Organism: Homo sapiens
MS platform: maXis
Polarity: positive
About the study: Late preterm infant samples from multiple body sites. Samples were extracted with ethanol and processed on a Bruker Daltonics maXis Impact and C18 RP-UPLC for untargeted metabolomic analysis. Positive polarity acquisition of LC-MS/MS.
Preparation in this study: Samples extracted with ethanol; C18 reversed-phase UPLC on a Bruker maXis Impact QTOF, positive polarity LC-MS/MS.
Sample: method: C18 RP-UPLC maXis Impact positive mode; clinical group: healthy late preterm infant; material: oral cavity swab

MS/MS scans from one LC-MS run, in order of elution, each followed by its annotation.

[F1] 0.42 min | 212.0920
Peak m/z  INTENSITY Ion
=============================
70.0667   334       C4H8N+ (loss of C6H6O4)
77.0398   60        C6H5+ (loss of C4H9NO4)
87.0440   142       C4H7O2+ (loss of C6H7NO2)
95.0498   116       C6H7O+ (loss of C4H7NO3)
105.0341  910       C7H5O+ (loss of C3H9NO3)
106.0373  71
111.0306  76
126.0547  999       C6H8NO2+ (loss of C4H6O2)
149.0594  488       C9H9O2+ (loss of CH5NO2)
150.0625  92
ID: Composition C10H14NO4+; not identified further. Estimated probability 0.99.
Chance of each structure for C10H13NO4 [M+H]+: 4-(3-hydroxy-2-methyl-4-oxo-1-pyridinyl)butanoic acid, Cc1c(O)c(=O)ccn1CCCC(=O)O 26% | not listed 74%

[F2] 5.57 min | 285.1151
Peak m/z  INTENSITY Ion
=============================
91.0558   273       C7H7+ (loss of C10H10O4)
95.0510   63        C6H7O+ (loss of C11H10O3)
105.0346  704       C7H5O+ (loss of C10H12O3)
106.0392  73
149.0610  999       C9H9O2+ (loss of C8H8O2)
150.0660  92
163.0771  415       C10H11O2+ (loss of C7H6O2)
164.0831  64
197.0153  49
215.0229  69
ID: Likely formula C17H16O4 ([M+H]+, ion C17H17O4+). Estimated probability 0.98.
Chance of each structure for C17H16O4 [M+H]+: 2-(2-phenylacetyl)oxyethyl benzoate, O=C(Cc1ccccc1)OCCOC(=O)c1ccccc1 46% | not listed 54%

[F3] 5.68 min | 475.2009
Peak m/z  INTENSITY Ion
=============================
105.0349  177       C7H5O+
149.0251  35
149.0614  999       C9H9O2+
150.0654  93
163.0778  101       C10H11O2+
193.0880  39
257.1013  54        C12H17O6+
261.1143  31
355.1700  21
473.2936  24
ID: Composition C25H31O9+; not identified further. Likely class: Benzene and substituted derivatives. Another ion of the same compound would help confirm this. Estimated probability 0.93.
